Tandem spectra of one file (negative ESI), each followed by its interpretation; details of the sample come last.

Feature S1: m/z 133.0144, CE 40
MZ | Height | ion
115.004 | 999 | C4H3O4- (H2O lost)
71.014 | 587 | C3H3O2- (CH2O3 lost)
133.014 | 275 | C4H5O5- (precursor)
72.993 | 115 | C2HO3- (C2H4O2 lost)
66.010 | 96 | 
89.025 | 91 | C3H5O3- (CO2 lost)
Assignment: Ion formula C4H5O5-; adduct and structure open. Likely class: Hydroxy acids and derivatives. It comes off at 1.1 min.

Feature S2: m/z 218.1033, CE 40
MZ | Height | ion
88.040 | 999 | C3H6NO2-
146.082 | 448 | C6H12NO3- (C3H4O2 lost)
218.103 | 329 | C9H16NO5- (precursor)
71.050 | 140 | C4H7O-
71.014 | 95 | C3H3O2-
99.045 | 44 | C5H7O2-
Assignment: [M-H]- of pantothenic acid (C9H17NO5); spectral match. CC(C)(CO)C(O)C(=O)NCCC(=O)O. Belongs to Organic oxygen compounds / Organooxygen compounds. It comes off at 0.9 min.

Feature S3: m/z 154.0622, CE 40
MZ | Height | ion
154.062 | 999 | C6H8N3O2- (precursor)
93.046 | 711 | C5H5N2- (CH3NO2 lost)
137.036 | 473 | C6H5N2O2- (NH3 lost)
110.073 | 191 | C5H8N3- (CO2 lost)
81.046 | 113 | C4H5N2- (C2H3NO2 lost)
72.009 | 104 | C2H2NO2- (C4H6N2 lost)
136.052 | 84 | C6H6N3O- (H2O lost)
109.041 | 82 | C5H5N2O- (CH3NO lost)
80.038 | 75 | C4H4N2-•
108.057 | 62 | C5H6N3- (CH2O2 lost)
Assignment: [M-H]-, C6H9N3O2, NC(Cc1c[nH]cn1)C(=O)O, histidine [level 2]. Compound class: Organic acids and derivatives > Carboxylic acids and derivatives. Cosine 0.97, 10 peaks. It comes off at 0.9 min.

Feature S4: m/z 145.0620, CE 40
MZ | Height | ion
127.052 | 999 | C5H7N2O2- (H2O lost)
145.062 | 797 | C5H9N2O3- (precursor)
128.035 | 626 | C5H6NO3- (NH3 lost)
74.025 | 513 | C2H4NO2- (C3H5NO lost)
83.050 | 501 | 
57.035 | 473 | C3H5O- (C2H4N2O2 lost)
109.041 | 473 | C5H5N2O- (2 H2O lost)
84.046 | 426 | C4H6NO- (CH3NO2 lost)
127.040 | 366 | 
101.061 | 330 | 
Assignment: Ion formula C5H9N2O3-; adduct and structure open. Likely class: Carboxylic acids and derivatives. It comes off at 0.9 min.

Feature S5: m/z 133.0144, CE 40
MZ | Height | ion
115.004 | 999 | C4H3O4- (H2O lost)
71.014 | 683 | C3H3O2- (CH2O3 lost)
133.015 | 300 | C4H5O5- (precursor)
72.993 | 146 | C2HO3- (C2H4O2 lost)
89.024 | 86 | C3H5O3- (CO2 lost)
Assignment: Ion formula C4H5O5-; adduct and structure open. Likely class: Hydroxy acids and derivatives. It comes off at 1.0 min.

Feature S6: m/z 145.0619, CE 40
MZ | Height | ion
127.051 | 999 | C5H7N2O2- (H2O lost)
145.062 | 658 | C5H9N2O3- (precursor)
128.035 | 610 | C5H6NO3- (NH3 lost)
109.041 | 443 | C5H5N2O- (2 H2O lost)
84.045 | 380 | C4H6NO- (CH3NO2 lost)
102.056 | 375 | C4H8NO2- (HNCO lost)
74.025 | 223 | C2H4NO2- (C3H5NO lost)
101.072 | 160 | C4H9N2O- (CO2 lost)
125.036 | 132 | 
82.030 | 113 | C4H4NO- (CH5NO2 lost)
Assignment: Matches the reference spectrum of Glutamine. Formula C5H10N2O3, ion [M-H]-, structure N=C(O)CCC(N)C(=O)O. Could also be Ala-gly (CC(N)C(=O)NCC(=O)O). Class: Organic acids and derivatives > Carboxylic acids and derivatives. It comes off at 0.8 min.

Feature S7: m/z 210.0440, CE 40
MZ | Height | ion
210.044 | 999 | C6H12NO5S- (precursor)
150.023 | 919 | C4H8NO3S- (C2H4O2 lost)
80.965 | 790 | HO3S-
79.957 | 386 | 
Assignment: Ion formula C6H12NO5S-; adduct and structure open. Likely class: Carboxylic acids and derivatives. It comes off at 1.1 min.

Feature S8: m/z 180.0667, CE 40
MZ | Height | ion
180.067 | 999 | C9H10NO3- (precursor)
163.040 | 700 | C9H7O3- (NH3 lost)
119.050 | 589 | C8H7O- (CH3NO2 lost)
72.009 | 231 | C2H2NO2-
93.035 | 172 | C6H5O- (C3H5NO2 lost)
79.957 | 53 | 
107.050 | 29 | C7H7O- (C2H3NO2 lost)
74.025 | 29 | C2H4NO2- glycinate
Assignment: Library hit: Tyrosine; C9H11NO3; [M-H]-; c1cc(CC(N)C(=O)O)ccc1O. No standard was run, so an isomer is possible. Class: Organic acids and derivatives / Carboxylic acids and derivatives. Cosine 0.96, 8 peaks. It comes off at 1.0 min.

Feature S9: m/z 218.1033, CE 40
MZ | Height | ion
88.040 | 999 | C3H6NO2-
146.082 | 480 | C6H12NO3- (C3H4O2 lost)
218.103 | 348 | C9H16NO5- (precursor)
71.050 | 162 | C4H7O-
71.014 | 111 | C3H3O2-
99.045 | 55 | C5H7O2-
Assignment: pantothenic acid, C9H17NO5, [M-H]-, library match (level 2). SMILES CC(C)(CO)C(O)C(=O)NCCC(=O)O. Compound class: Organic oxygen compounds / Organooxygen compounds. It comes off at 1.0 min.

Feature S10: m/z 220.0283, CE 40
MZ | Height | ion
80.965 | 999 | HO3S-
220.029 | 459 | C7H10NO5S- (precursor)
79.957 | 114 | 
Assignment: Ion C7H10NO5S-, likely [M-H]- of C7H11NO5S; structure open. It comes off at 1.1 min.

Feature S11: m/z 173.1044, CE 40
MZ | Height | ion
131.083 | 999 | C5H11N2O2- (CH2N2 lost)
154.948 | 142 | 
71.014 | 79 | C3H3O2-
173.105 | 52 | C6H13N4O2- (precursor)
142.999 | 48 | 
Assignment: Ion C6H13N4O2-, likely [M-H]- of C6H14N4O2; structure open. Likely class: Carboxylic acids and derivatives. It comes off at 0.9 min.
Ranked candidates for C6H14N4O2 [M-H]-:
- Arginine, NC(N)=NCCCC(N)C(=O)O, p=0.46
- 2-amino-4-[carbamimidoyl(methyl)amino]butanoic acid, CN(CCC(N)C(=O)O)C(=N)N, p=0.05
- other, p=0.49

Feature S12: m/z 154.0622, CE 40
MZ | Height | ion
154.062 | 999 | C6H8N3O2- (precursor)
93.046 | 673 | C5H5N2- (CH3NO2 lost)
137.036 | 444 | C6H5N2O2- (NH3 lost)
110.072 | 184 | C5H8N3- (CO2 lost)
81.046 | 113 | C4H5N2- (C2H3NO2 lost)
72.009 | 91 | C2H2NO2- (C4H6N2 lost)
80.038 | 90 | C4H4N2-•
136.052 | 70 | C6H6N3O- (H2O lost)
108.057 | 62 | C5H6N3- (CH2O2 lost)
67.030 | 52 | C3H3N2- (C3H5NO2 lost)
Assignment: histidine, C6H9N3O2, [M-H]-, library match (level 2). SMILES NC(Cc1c[nH]cn1)C(=O)O. Compound class: Organic acids and derivatives > Carboxylic acids and derivatives. It comes off at 0.8 min.

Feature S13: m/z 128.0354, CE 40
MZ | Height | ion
128.035 | 999 | C5H6NO3- (precursor)
82.030 | 33 | C4H4NO- (CH2O2 lost)
84.045 | 18 | C4H6NO- (CO2 lost)
125.049 | 9 | 
Assignment: Ion formula C5H6NO3-; adduct and structure open. It comes off at 0.7 min.

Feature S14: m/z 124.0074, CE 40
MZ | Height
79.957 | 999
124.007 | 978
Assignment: Taurine, NCCS(=O)(=O)O or a close isomer (C2H7NO3S, [M-H]-). Likely class: Organic sulfonic acids and derivatives. It comes off at 0.6 min.
Ranked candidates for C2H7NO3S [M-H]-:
- Taurine, NCCS(=O)(=O)O, p=0.31
- other, p=0.69

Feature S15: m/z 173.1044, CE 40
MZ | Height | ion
131.083 | 999 | C5H11N2O2- (CH2N2 lost)
71.014 | 108 | C3H3O2-
154.948 | 99 | 
173.105 | 51 | C6H13N4O2- (precursor)
142.999 | 49 | 
99.009 | 44 | 
156.078 | 40 | C6H10N3O2- (NH3 lost)
Assignment: Ion C6H13N4O2-, likely [M-H]- of C6H14N4O2; structure open. Likely class: Carboxylic acids and derivatives. It comes off at 0.9 min.
Ranked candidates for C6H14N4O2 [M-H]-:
- Arginine, NC(N)=NCCCC(N)C(=O)O, p=0.46
- 2-amino-4-[carbamimidoyl(methyl)amino]butanoic acid, CN(CCC(N)C(=O)O)C(=N)N, p=0.05
- other, p=0.49

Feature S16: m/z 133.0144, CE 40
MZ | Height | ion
115.004 | 999 | C4H3O4- (H2O lost)
71.014 | 620 | C3H3O2- (CH2O3 lost)
133.015 | 273 | C4H5O5- (precursor)
72.993 | 163 | C2HO3- (C2H4O2 lost)
89.024 | 85 | C3H5O3- (CO2 lost)
Assignment: Ion formula C4H5O5-; adduct and structure open. Likely class: Hydroxy acids and derivatives. It comes off at 0.9 min.

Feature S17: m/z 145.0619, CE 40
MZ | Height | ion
127.051 | 999 | C5H7N2O2- (H2O lost)
145.062 | 628 | C5H9N2O3- (precursor)
128.035 | 541 | C5H6NO3- (NH3 lost)
84.045 | 378 | C4H6NO- (CH3NO2 lost)
109.041 | 370 | C5H5N2O- (2 H2O lost)
57.034 | 269 | C3H5O- (C2H4N2O2 lost)
102.056 | 265 | C4H8NO2- (HNCO lost)
74.025 | 236 | C2H4NO2- (C3H5NO lost)
83.050 | 226 | 
127.040 | 210 | 
Assignment: Ion formula C5H9N2O3-; adduct and structure open. Likely class: Carboxylic acids and derivatives. It comes off at 0.7 min.

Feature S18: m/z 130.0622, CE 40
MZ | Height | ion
88.040 | 999 | C3H6NO2- (CH2N2 lost)
89.024 | 74 | 
Assignment: Ion formula C4H8N3O2-; adduct and structure open. It comes off at 0.8 min.
Ranked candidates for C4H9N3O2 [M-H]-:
- Creatine, CN(CC(=O)O)C(=N)N, p=0.11
- other, p=0.89

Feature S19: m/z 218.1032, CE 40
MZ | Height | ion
88.040 | 999 | C3H6NO2-
146.082 | 495 | C6H12NO3- (C3H4O2 lost)
218.103 | 309 | C9H16NO5- (precursor)
71.050 | 161 | C4H7O-
71.014 | 93 | C3H3O2-
99.045 | 57 | C5H7O2-
Assignment: Level 2: pantothenic acid | C9H17NO5 | [M-H]- | C(CC(=O)O)NC(=O)C(O)C(C)(C)CO. (Organic oxygen compounds > Organooxygen compounds). It comes off at 1.1 min.

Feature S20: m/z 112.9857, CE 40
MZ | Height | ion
68.996 | 999 | CF3- (CO2 lost)
84.991 | 387 | CF3O- (CO lost)
112.986 | 283 | C2F3O2- (precursor)
59.042 | 196 | 
87.069 | 190 | 
71.060 | 170 | 
Assignment: Ion C2F3O2-, likely [M-H]- of C2HF3O2; structure open. It comes off at 0.7 min.
Ranked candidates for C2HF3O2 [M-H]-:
- Trifluoroacetic acid, O=C(O)C(F)(F)F, p=0.39
- 2,2-difluoro-2-hydroxyacetyl fluoride, O=C(F)C(O)(F)F, p=0.24
- difluoromethyl carbonofluoridate, O=C(F)OC(F)F, p=0.04
- other, p=0.33

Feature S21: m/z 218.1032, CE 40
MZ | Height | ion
88.040 | 999 | C3H6NO2-
146.082 | 484 | C6H12NO3- (C3H4O2 lost)
218.103 | 309 | C9H16NO5- (precursor)
71.050 | 172 | C4H7O-
71.014 | 101 | C3H3O2-
99.045 | 57 | C5H7O2-
Assignment: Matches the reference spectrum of pantothenic acid. Formula C9H17NO5, ion [M-H]-, structure CC(C)(CO)C(O)C(=O)NCCC(=O)O. Class: Organooxygen compounds. It comes off at 1.1 min.

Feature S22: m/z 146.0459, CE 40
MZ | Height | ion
102.056 | 999 | C4H8NO2- (CO2 lost)
89.024 | 521 | C3H5O3- (C2H3NO lost)
128.035 | 416 | C5H6NO3- (H2O lost)
59.014 | 191 | C2H3O2- acetate or sugar cross-ring ion
146.046 | 185 | C5H8NO4- (precursor)
128.055 | 105 | 
129.039 | 44 | 
Assignment: C5H9NO4, seen as [M-H]-; assigned to glutamic acid, NC(CCC(=O)O)C(=O)O. Likely class: Carboxylic acids and derivatives. It comes off at 0.7 min.
Ranked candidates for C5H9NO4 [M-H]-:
- glutamic acid, NC(CCC(=O)O)C(=O)O, p=0.90
- other, p=0.10

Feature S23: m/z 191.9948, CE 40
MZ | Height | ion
124.007 | 999 | C2H6NO3S- taurine
79.957 | 115 | 
Assignment: C2H7NO3S, seen as [M-H+HCOONa]-; assigned to Taurine, NCCS(=O)(=O)O. Likely class: Organic sulfonic acids and derivatives. This ion alone may not settle the call. It comes off at 0.7 min.

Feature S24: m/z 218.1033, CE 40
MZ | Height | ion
88.040 | 999 | C3H6NO2-
146.082 | 466 | C6H12NO3- (C3H4O2 lost)
218.103 | 280 | C9H16NO5- (precursor)
71.050 | 211 | C4H7O-
71.014 | 91 | C3H3O2-
89.024 | 58 | 
99.045 | 56 | C5H7O2-
151.026 | 48 | 
Assignment: Putatively pantothenic acid (C9H17NO5, [M-H]-): CC(C)(CO)C(O)C(=O)NCCC(=O)O Stereochemistry is not determined. (Organic oxygen compounds / Organooxygen compounds). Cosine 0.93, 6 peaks. It comes off at 0.8 min.

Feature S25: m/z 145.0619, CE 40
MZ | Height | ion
127.051 | 999 | C5H7N2O2- (H2O lost)
145.062 | 807 | C5H9N2O3- (precursor)
128.035 | 759 | C5H6NO3- (NH3 lost)
109.041 | 487 | C5H5N2O- (2 H2O lost)
102.056 | 425 | C4H8NO2- (HNCO lost)
84.045 | 414 | C4H6NO- (CH3NO2 lost)
57.034 | 261 | C3H5O- (C2H4N2O2 lost)
83.050 | 200 | 
101.072 | 195 | C4H9N2O- (CO2 lost)
101.061 | 172 | 
Assignment: Ion formula C5H9N2O3-; adduct and structure open. Likely class: Carboxylic acids and derivatives. It comes off at 0.8 min.

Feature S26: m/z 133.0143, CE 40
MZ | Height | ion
115.004 | 999 | C4H3O4- (H2O lost)
71.014 | 721 | C3H3O2- (CH2O3 lost)
133.014 | 250 | C4H5O5- (precursor)
72.993 | 172 | C2HO3- (C2H4O2 lost)
89.024 | 77 | C3H5O3- (CO2 lost)
Assignment: Ion formula C4H5O5-; adduct and structure open. Likely class: Hydroxy acids and derivatives. It comes off at 0.6 min.

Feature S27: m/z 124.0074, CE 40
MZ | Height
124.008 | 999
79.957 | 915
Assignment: C2H7NO3S, seen as [M-H]-. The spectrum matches Taurine, NCCS(=O)(=O)O (MSI level 2). Compound class: Organic acids and derivatives > Organic sulfonic acids and derivatives. It comes off at 1.0 min.

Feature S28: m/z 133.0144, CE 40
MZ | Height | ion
115.004 | 999 | C4H3O4- (H2O lost)
71.014 | 659 | C3H3O2- (CH2O3 lost)
133.014 | 352 | C4H5O5- (precursor)
72.993 | 142 | C2HO3- (C2H4O2 lost)
89.025 | 83 | C3H5O3- (CO2 lost)
59.951 | 56 | 
50.928 | 48 | 
71.100 | 46 | 
Assignment: Ion formula C4H5O5-; adduct and structure open. Likely class: Hydroxy acids and derivatives. It comes off at 1.1 min.

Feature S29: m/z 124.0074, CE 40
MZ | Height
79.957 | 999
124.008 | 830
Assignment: Taurine, NCCS(=O)(=O)O or a close isomer (C2H7NO3S, [M-H]-). Likely class: Organic sulfonic acids and derivatives. It comes off at 1.1 min.
Ranked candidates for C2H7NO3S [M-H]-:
- Taurine, NCCS(=O)(=O)O, p=0.48
- other, p=0.52

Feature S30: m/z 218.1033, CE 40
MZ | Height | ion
88.040 | 999 | C3H6NO2-
146.082 | 493 | C6H12NO3- (C3H4O2 lost)
218.103 | 327 | C9H16NO5- (precursor)
71.050 | 156 | C4H7O-
71.014 | 90 | C3H3O2-
99.045 | 51 | C5H7O2-
Assignment: Neutral formula C9H17NO5 ([M-H]-); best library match pantothenic acid, SMILES CC(C)(CO)C(O)C(=O)NCCC(=O)O. Compound class: Organooxygen compounds. It comes off at 1.0 min.

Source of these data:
Species: Homo sapiens
Mass spectrometer: Thermo Q Exactive HF-X Orbitrap
Sample metadata: treatment: beta-glucan plus physiologic carbon sources; method: reversed phase C18, negative mode; material: monocytes (cultured cells); sample source: Cultured cells; chromatography: Reversed phase; ACQUITY UPLC BEH C18 (100 x 2.1mm,1.7um)
Dataset: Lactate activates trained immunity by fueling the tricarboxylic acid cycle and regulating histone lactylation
